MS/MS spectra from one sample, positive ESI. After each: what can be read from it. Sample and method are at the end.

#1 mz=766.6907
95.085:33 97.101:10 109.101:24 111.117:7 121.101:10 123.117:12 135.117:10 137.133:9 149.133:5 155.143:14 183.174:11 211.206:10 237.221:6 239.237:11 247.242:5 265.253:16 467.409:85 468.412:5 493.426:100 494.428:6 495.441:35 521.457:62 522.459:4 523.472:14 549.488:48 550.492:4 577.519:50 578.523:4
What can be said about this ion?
Level 3: TG 44:1 | C47H88O6 | [M+NH4]+. Observed at 26.6 min.
Fragment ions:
577.519 C37H69O4+
549.488 C35H65O4+
523.472 C33H63O4+
521.457 C33H61O4+
495.441 C31H59O4+
493.426 C31H57O4+
467.409 C29H55O4+
265.253 C18H33O+
247.242 C18H31+
239.237 C16H31O+
237.221 C16H29O+
211.206 C14H27O+
183.174 C12H23O+
155.143 C10H19O+
149.133 C11H17+
137.133 C10H17+
135.117 C10H15+
123.117 C9H15+
121.101 C9H13+
111.117 C8H15+
109.101 C8H13+
97.101 C7H13+
95.085 C7H11+

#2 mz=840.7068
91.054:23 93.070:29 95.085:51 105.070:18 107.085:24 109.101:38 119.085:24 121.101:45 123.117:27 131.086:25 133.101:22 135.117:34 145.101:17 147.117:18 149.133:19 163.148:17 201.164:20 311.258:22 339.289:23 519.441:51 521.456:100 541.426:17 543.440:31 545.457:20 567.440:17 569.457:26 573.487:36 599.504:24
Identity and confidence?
[M+NH4]+ of TG 50:6, C53H90O6 (rule-based lipid annotation). Sum composition; the individual chains are not resolved. Observed at 26.1 min.
Fragment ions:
599.504 C39H67O4+
573.487 C37H65O4+
569.457 C37H61O4+
567.440 C37H59O4+
545.457 C35H61O4+
543.440 C35H59O4+
541.426 C35H57O4+
521.456 C33H61O4+
519.441 C33H59O4+
339.289 C21H39O3+
311.258 C19H35O3+
201.164 C15H21+
163.148 C12H19+
149.133 C11H17+
147.117 C11H15+
145.101 C11H13+
135.117 C10H15+
133.101 C10H13+
131.086 C10H11+
123.117 C9H15+
121.101 C9H13+
119.085 C9H11+
109.101 C8H13+
107.085 C8H11+
105.070 C8H9+
95.085 C7H11+
93.070 C7H9+
91.054 C7H7+

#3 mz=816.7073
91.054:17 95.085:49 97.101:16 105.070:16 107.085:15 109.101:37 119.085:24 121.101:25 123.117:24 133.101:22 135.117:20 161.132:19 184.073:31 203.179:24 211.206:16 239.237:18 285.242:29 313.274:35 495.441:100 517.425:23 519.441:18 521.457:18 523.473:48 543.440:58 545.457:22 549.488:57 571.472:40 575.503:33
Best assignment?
Lipid: TG 48:4 (C51H90O6, [M+NH4]+). Observed at 26.5 min.
Fragment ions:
575.503 C37H67O4+
571.472 C37H63O4+
549.488 C35H65O4+
545.457 C35H61O4+
543.440 C35H59O4+
523.473 C33H63O4+
521.457 C33H61O4+
519.441 C33H59O4+
517.425 C33H57O4+
495.441 C31H59O4+
313.274 C19H37O3+
285.242 C17H33O3+
239.237 C16H31O+
211.206 C14H27O+
203.179 C15H23+
161.132 C12H17+
135.117 C10H15+
133.101 C10H13+
123.117 C9H15+
121.101 C9H13+
119.085 C9H11+
109.101 C8H13+
107.085 C8H11+
105.070 C8H9+
97.101 C7H13+
95.085 C7H11+
91.054 C7H7+

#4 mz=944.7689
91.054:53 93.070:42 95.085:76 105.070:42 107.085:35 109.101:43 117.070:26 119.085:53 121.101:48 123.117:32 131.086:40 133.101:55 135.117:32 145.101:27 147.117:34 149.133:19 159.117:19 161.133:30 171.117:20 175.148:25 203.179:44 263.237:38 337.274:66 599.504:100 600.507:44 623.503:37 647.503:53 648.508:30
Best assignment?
[M+NH4]+ of TG 58:10, C61H98O6 (rule-based lipid annotation). Observed at 26.5 min.
Fragment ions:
647.503 C43H67O4+
623.503 C41H67O4+
599.504 C39H67O4+
337.274 C21H37O3+
263.237 C18H31O+
203.179 C15H23+
175.148 C13H19+
171.117 C13H15+
161.133 C12H17+
159.117 C12H15+
149.133 C11H17+
147.117 C11H15+
145.101 C11H13+
135.117 C10H15+
133.101 C10H13+
131.086 C10H11+
123.117 C9H15+
121.101 C9H13+
119.085 C9H11+
117.070 C9H9+
109.101 C8H13+
107.085 C8H11+
105.070 C8H9+
95.085 C7H11+
93.070 C7H9+
91.054 C7H7+

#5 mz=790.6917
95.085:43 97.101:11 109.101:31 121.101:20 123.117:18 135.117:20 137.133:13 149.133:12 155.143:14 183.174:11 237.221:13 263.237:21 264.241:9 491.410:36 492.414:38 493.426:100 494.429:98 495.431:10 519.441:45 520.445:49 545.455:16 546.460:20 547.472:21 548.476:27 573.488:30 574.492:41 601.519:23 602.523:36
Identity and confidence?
[M+NH4]+ of TG 46:3, C49H88O6 (rule-based lipid annotation). Only the total of carbons and double bonds is known. Observed at 26.1 min.
Fragment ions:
601.519 C39H69O4+
573.488 C37H65O4+
547.472 C35H63O4+
545.455 C35H61O4+
519.441 C33H59O4+
493.426 C31H57O4+
491.410 C31H55O4+
263.237 C18H31O+
237.221 C16H29O+
183.174 C12H23O+
155.143 C10H19O+
149.133 C11H17+
137.133 C10H17+
135.117 C10H15+
123.117 C9H15+
121.101 C9H13+
109.101 C8H13+
97.101 C7H13+
95.085 C7H11+

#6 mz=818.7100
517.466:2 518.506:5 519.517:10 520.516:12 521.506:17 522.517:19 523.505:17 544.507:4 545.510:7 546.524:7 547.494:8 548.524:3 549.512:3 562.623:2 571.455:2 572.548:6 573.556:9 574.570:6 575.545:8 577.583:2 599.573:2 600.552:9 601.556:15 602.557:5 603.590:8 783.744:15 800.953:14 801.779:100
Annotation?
No annotation. Observed at 26.3 min.

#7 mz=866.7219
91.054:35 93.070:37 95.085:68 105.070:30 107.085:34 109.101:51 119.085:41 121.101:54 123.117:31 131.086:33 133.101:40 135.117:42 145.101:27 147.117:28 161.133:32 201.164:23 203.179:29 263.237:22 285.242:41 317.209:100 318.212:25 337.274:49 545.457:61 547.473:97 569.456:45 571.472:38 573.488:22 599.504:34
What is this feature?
Level 3: TG 52:7 | C55H92O6 | [M+NH4]+. Observed at 26.2 min.
Fragment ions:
599.504 C39H67O4+
573.488 C37H65O4+
571.472 C37H63O4+
569.456 C37H61O4+
547.473 C35H63O4+
545.457 C35H61O4+
337.274 C21H37O3+
285.242 C17H33O3+
263.237 C18H31O+
203.179 C15H23+
201.164 C15H21+
161.133 C12H17+
147.117 C11H15+
145.101 C11H13+
135.117 C10H15+
133.101 C10H13+
131.086 C10H11+
123.117 C9H15+
121.101 C9H13+
119.085 C9H11+
109.101 C8H13+
107.085 C8H11+
105.070 C8H9+
95.085 C7H11+
93.070 C7H9+
91.054 C7H7+

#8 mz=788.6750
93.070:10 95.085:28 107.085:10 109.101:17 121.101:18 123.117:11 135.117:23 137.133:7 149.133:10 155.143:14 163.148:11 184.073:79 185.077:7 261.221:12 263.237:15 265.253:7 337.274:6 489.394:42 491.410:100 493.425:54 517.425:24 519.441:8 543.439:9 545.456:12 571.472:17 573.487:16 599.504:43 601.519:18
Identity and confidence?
Level 3: TG 46:4 | C49H86O6 | [M+NH4]+. Observed at 25.6 min.
Fragment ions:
601.519 C39H69O4+
599.504 C39H67O4+
573.487 C37H65O4+
571.472 C37H63O4+
545.456 C35H61O4+
543.439 C35H59O4+
519.441 C33H59O4+
517.425 C33H57O4+
493.425 C31H57O4+
491.410 C31H55O4+
489.394 C31H53O4+
337.274 C21H37O3+
265.253 C18H33O+
263.237 C18H31O+
261.221 C18H29O+
163.148 C12H19+
155.143 C10H19O+
149.133 C11H17+
137.133 C10H17+
135.117 C10H15+
123.117 C9H15+
121.101 C9H13+
109.101 C8H13+
107.085 C8H11+
95.085 C7H11+
93.070 C7H9+

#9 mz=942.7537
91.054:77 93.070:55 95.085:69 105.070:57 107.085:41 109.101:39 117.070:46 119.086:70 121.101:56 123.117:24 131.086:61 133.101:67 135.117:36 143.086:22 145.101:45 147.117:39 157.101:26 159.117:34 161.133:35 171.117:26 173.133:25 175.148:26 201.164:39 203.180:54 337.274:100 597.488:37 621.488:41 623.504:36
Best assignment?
triacylglycerol; TG 58:11; C61H96O6; [M+NH4]+. Observed at 26.1 min.
Fragment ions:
623.504 C41H67O4+
621.488 C41H65O4+
597.488 C39H65O4+
337.274 C21H37O3+
203.180 C15H23+
201.164 C15H21+
175.148 C13H19+
173.133 C13H17+
171.117 C13H15+
161.133 C12H17+
159.117 C12H15+
157.101 C12H13+
147.117 C11H15+
145.101 C11H13+
143.086 C11H11+
135.117 C10H15+
133.101 C10H13+
131.086 C10H11+
123.117 C9H15+
121.101 C9H13+
119.086 C9H11+
117.070 C9H9+
109.101 C8H13+
107.085 C8H11+
105.070 C8H9+
95.085 C7H11+
93.070 C7H9+
91.054 C7H7+

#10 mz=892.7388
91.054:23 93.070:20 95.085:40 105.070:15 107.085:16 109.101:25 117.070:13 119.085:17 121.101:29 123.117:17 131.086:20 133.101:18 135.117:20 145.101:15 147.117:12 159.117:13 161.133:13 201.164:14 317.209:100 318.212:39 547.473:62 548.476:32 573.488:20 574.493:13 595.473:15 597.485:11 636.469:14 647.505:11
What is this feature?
Lipid: TG 54:8 (C57H94O6, [M+NH4]+). Observed at 26.4 min.
Fragment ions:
597.485 C39H65O4+
595.473 C39H63O4+
573.488 C37H65O4+
547.473 C35H63O4+
201.164 C15H21+
161.133 C12H17+
159.117 C12H15+
147.117 C11H15+
145.101 C11H13+
135.117 C10H15+
133.101 C10H13+
131.086 C10H11+
123.117 C9H15+
121.101 C9H13+
119.085 C9H11+
117.070 C9H9+
109.101 C8H13+
107.085 C8H11+
105.070 C8H9+
95.085 C7H11+
93.070 C7H9+
91.054 C7H7+

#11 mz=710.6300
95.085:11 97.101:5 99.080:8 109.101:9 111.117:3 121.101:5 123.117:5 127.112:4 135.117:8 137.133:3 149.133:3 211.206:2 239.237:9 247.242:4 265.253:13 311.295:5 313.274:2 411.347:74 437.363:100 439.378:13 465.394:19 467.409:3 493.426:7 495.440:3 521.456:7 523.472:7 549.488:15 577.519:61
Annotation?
Level 3: TG 40:1 | C43H80O6 | [M+NH4]+. Observed at 25.4 min.
Fragment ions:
577.519 C37H69O4+
549.488 C35H65O4+
523.472 C33H63O4+
521.456 C33H61O4+
493.426 C31H57O4+
465.394 C29H53O4+
439.378 C27H51O4+
437.363 C27H49O4+
411.347 C25H47O4+
311.295 C20H39O2+
265.253 C18H33O+
247.242 C18H31+
239.237 C16H31O+
135.117 C10H15+
127.112 C8H15O+
123.117 C9H15+
121.101 C9H13+
109.101 C8H13+
99.080 C6H11O+
97.101 C7H13+
95.085 C7H11+

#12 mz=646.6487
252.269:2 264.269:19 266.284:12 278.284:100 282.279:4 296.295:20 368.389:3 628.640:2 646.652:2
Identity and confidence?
Ion formula C43H84NO2+; adduct and structure open. Likely class: Sphingolipids. (p = 0.99). Observed at 25.6 min.
Fragment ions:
646.652 C43H84NO2+ precursor
296.295 C19H38NO+
278.284 C19H36N+
266.284 C18H36N+
264.269 C18H34N+

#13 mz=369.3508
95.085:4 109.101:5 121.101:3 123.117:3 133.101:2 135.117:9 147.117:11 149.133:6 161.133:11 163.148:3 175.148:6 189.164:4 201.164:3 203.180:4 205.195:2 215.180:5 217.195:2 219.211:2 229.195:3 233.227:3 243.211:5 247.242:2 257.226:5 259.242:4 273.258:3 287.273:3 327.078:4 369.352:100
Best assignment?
Ion formula C27H45+; adduct and structure open. Likely class: Steroids and steroid derivatives. (p = 1.00). Observed at 25.6 min.
Fragment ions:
369.352 C27H45+ precursor
287.273 C21H35+
273.258 C20H33+
259.242 C19H31+
257.226 C19H29+
247.242 C18H31+
243.211 C18H27+
233.227 C17H29+
229.195 C17H25+
219.211 C16H27+
217.195 C16H25+
215.180 C16H23+
205.195 C15H25+
203.180 C15H23+
201.164 C15H21+
189.164 C14H21+
175.148 C13H19+
163.148 C12H19+
161.133 C12H17+
149.133 C11H17+
147.117 C11H15+
135.117 C10H15+
133.101 C10H13+
123.117 C9H15+
121.101 C9H13+
109.101 C8H13+
95.085 C7H11+

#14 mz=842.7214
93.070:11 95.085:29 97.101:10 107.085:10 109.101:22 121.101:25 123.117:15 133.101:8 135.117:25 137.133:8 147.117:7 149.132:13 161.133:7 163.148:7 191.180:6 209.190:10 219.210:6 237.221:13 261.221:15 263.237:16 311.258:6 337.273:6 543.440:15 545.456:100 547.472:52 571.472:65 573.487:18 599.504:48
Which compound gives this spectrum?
triacylglycerol; TG 50:5; C53H92O6; [M+NH4]+. Observed at 26.3 min.
Fragment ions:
599.504 C39H67O4+
573.487 C37H65O4+
571.472 C37H63O4+
547.472 C35H63O4+
545.456 C35H61O4+
543.440 C35H59O4+
337.273 C21H37O3+
311.258 C19H35O3+
263.237 C18H31O+
261.221 C18H29O+
237.221 C16H29O+
219.210 C16H27+
209.190 C14H25O+
191.180 C14H23+
163.148 C12H19+
161.133 C12H17+
149.132 C11H17+
147.117 C11H15+
137.133 C10H17+
135.117 C10H15+
133.101 C10H13+
123.117 C9H15+
121.101 C9H13+
109.101 C8H13+
107.085 C8H11+
97.101 C7H13+
95.085 C7H11+
93.070 C7H9+

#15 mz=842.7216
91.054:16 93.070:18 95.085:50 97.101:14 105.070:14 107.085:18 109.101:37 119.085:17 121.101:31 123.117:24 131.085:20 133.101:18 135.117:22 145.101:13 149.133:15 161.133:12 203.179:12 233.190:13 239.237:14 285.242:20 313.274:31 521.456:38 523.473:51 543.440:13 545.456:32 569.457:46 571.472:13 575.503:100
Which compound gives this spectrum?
[M+NH4]+ of TG 50:5, C53H92O6 (rule-based lipid annotation). Observed at 26.7 min.
Fragment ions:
575.503 C37H67O4+
571.472 C37H63O4+
569.457 C37H61O4+
545.456 C35H61O4+
543.440 C35H59O4+
523.473 C33H63O4+
521.456 C33H61O4+
313.274 C19H37O3+
285.242 C17H33O3+
239.237 C16H31O+
233.190 C16H25O+
203.179 C15H23+
161.133 C12H17+
149.133 C11H17+
145.101 C11H13+
135.117 C10H15+
133.101 C10H13+
131.085 C10H11+
123.117 C9H15+
121.101 C9H13+
119.085 C9H11+
109.101 C8H13+
107.085 C8H11+
105.070 C8H9+
97.101 C7H13+
95.085 C7H11+
93.070 C7H9+
91.054 C7H7+

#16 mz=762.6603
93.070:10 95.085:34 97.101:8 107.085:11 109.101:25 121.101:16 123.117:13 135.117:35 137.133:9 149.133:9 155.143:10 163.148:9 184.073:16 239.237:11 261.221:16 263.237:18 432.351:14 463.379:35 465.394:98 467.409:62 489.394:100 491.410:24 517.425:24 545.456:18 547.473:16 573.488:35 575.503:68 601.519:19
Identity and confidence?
Level 3: TG 44:3 | C47H84O6 | [M+NH4]+. Observed at 25.6 min.
Fragment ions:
601.519 C39H69O4+
575.503 C37H67O4+
573.488 C37H65O4+
547.473 C35H63O4+
545.456 C35H61O4+
517.425 C33H57O4+
491.410 C31H55O4+
489.394 C31H53O4+
467.409 C29H55O4+
465.394 C29H53O4+
463.379 C29H51O4+
263.237 C18H31O+
261.221 C18H29O+
239.237 C16H31O+
163.148 C12H19+
155.143 C10H19O+
149.133 C11H17+
137.133 C10H17+
135.117 C10H15+
123.117 C9H15+
121.101 C9H13+
109.101 C8H13+
107.085 C8H11+
97.101 C7H13+
95.085 C7H11+
93.070 C7H9+

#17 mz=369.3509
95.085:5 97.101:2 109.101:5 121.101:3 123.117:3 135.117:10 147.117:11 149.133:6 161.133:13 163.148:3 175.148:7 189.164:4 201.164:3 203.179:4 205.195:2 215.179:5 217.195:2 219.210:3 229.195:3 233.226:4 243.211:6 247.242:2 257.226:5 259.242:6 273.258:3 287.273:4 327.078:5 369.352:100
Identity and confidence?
Ion formula C27H45+; adduct and structure open. Likely class: Steroids and steroid derivatives. (p = 1.00). Observed at 26.1 min.
Fragment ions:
369.352 C27H45+ precursor
287.273 C21H35+
273.258 C20H33+
259.242 C19H31+
257.226 C19H29+
247.242 C18H31+
243.211 C18H27+
233.226 C17H29+
229.195 C17H25+
219.210 C16H27+
217.195 C16H25+
215.179 C16H23+
205.195 C15H25+
203.179 C15H23+
201.164 C15H21+
189.164 C14H21+
175.148 C13H19+
163.148 C12H19+
161.133 C12H17+
149.133 C11H17+
147.117 C11H15+
135.117 C10H15+
123.117 C9H15+
121.101 C9H13+
109.101 C8H13+
97.101 C7H13+
95.085 C7H11+

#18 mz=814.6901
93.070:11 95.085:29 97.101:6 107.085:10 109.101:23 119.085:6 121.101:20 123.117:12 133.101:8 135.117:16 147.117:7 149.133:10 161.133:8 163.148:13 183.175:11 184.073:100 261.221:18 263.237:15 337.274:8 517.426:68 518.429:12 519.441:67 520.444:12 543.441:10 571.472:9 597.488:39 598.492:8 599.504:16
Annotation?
[M+NH4]+ of TG 48:5, C51H88O6 (rule-based lipid annotation). Observed at 25.7 min.
Fragment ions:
599.504 C39H67O4+
597.488 C39H65O4+
571.472 C37H63O4+
543.441 C35H59O4+
519.441 C33H59O4+
517.426 C33H57O4+
337.274 C21H37O3+
263.237 C18H31O+
261.221 C18H29O+
183.175 C12H23O+
163.148 C12H19+
161.133 C12H17+
149.133 C11H17+
147.117 C11H15+
135.117 C10H15+
133.101 C10H13+
123.117 C9H15+
121.101 C9H13+
119.085 C9H11+
109.101 C8H13+
107.085 C8H11+
97.101 C7H13+
95.085 C7H11+
93.070 C7H9+

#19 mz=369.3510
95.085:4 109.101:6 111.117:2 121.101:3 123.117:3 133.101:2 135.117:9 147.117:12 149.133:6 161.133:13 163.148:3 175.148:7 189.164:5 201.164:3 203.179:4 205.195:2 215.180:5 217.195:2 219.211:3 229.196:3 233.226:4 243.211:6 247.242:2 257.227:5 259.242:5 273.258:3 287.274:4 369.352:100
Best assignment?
Ion formula C27H45+; adduct and structure open. Likely class: Steroids and steroid derivatives. (p = 1.00). Observed at 25.8 min.
Fragment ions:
369.352 C27H45+ precursor
287.274 C21H35+
273.258 C20H33+
259.242 C19H31+
257.227 C19H29+
247.242 C18H31+
243.211 C18H27+
233.226 C17H29+
229.196 C17H25+
219.211 C16H27+
217.195 C16H25+
215.180 C16H23+
205.195 C15H25+
203.179 C15H23+
201.164 C15H21+
189.164 C14H21+
175.148 C13H19+
163.148 C12H19+
161.133 C12H17+
149.133 C11H17+
147.117 C11H15+
135.117 C10H15+
133.101 C10H13+
123.117 C9H15+
121.101 C9H13+
111.117 C8H15+
109.101 C8H13+
95.085 C7H11+

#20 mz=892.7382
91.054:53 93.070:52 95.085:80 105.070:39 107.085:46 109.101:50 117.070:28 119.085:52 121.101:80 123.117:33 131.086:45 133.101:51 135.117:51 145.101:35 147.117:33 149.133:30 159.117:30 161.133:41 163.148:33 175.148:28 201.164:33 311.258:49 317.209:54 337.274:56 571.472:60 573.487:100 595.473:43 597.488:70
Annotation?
Level 3: TG 54:8 | C57H94O6 | [M+NH4]+. Sum composition; the individual chains are not resolved. Observed at 26.2 min.
Fragment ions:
597.488 C39H65O4+
595.473 C39H63O4+
573.487 C37H65O4+
571.472 C37H63O4+
337.274 C21H37O3+
311.258 C19H35O3+
201.164 C15H21+
175.148 C13H19+
163.148 C12H19+
161.133 C12H17+
159.117 C12H15+
149.133 C11H17+
147.117 C11H15+
145.101 C11H13+
135.117 C10H15+
133.101 C10H13+
131.086 C10H11+
123.117 C9H15+
121.101 C9H13+
119.085 C9H11+
117.070 C9H9+
109.101 C8H13+
107.085 C8H11+
105.070 C8H9+
95.085 C7H11+
93.070 C7H9+
91.054 C7H7+

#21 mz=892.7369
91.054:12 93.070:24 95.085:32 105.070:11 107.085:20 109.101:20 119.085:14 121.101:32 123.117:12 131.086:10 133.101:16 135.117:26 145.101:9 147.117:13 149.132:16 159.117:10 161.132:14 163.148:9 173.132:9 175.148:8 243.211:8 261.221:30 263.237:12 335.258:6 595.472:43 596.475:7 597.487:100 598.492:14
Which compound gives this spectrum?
Lipid: TG 54:8 (C57H94O6, [M+NH4]+). Observed at 26.0 min.
Fragment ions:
597.487 C39H65O4+
595.472 C39H63O4+
335.258 C21H35O3+
263.237 C18H31O+
261.221 C18H29O+
243.211 C18H27+
175.148 C13H19+
173.132 C13H17+
163.148 C12H19+
161.132 C12H17+
159.117 C12H15+
149.132 C11H17+
147.117 C11H15+
145.101 C11H13+
135.117 C10H15+
133.101 C10H13+
131.086 C10H11+
123.117 C9H15+
121.101 C9H13+
119.085 C9H11+
109.101 C8H13+
107.085 C8H11+
105.070 C8H9+
95.085 C7H11+
93.070 C7H9+
91.054 C7H7+

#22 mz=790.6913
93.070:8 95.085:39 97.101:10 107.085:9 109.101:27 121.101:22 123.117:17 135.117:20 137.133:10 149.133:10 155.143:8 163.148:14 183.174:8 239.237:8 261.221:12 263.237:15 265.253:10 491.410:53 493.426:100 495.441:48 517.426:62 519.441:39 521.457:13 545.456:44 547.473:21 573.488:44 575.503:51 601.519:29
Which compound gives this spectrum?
triacylglycerol; TG 46:3; C49H88O6; [M+NH4]+. Observed at 26.2 min.
Fragment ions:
601.519 C39H69O4+
575.503 C37H67O4+
573.488 C37H65O4+
547.473 C35H63O4+
545.456 C35H61O4+
521.457 C33H61O4+
519.441 C33H59O4+
517.426 C33H57O4+
495.441 C31H59O4+
493.426 C31H57O4+
491.410 C31H55O4+
265.253 C18H33O+
263.237 C18H31O+
261.221 C18H29O+
239.237 C16H31O+
183.174 C12H23O+
163.148 C12H19+
155.143 C10H19O+
149.133 C11H17+
137.133 C10H17+
135.117 C10H15+
123.117 C9H15+
121.101 C9H13+
109.101 C8H13+
107.085 C8H11+
97.101 C7H13+
95.085 C7H11+
93.070 C7H9+

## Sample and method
Mass spectrometer: LTQ Velos ETD
Preparation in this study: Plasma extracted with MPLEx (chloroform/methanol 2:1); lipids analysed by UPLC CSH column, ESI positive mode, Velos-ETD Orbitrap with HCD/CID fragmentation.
Method: LC-MS/MS lipidomics, positive mode
Run type: pooled QC
Dataset: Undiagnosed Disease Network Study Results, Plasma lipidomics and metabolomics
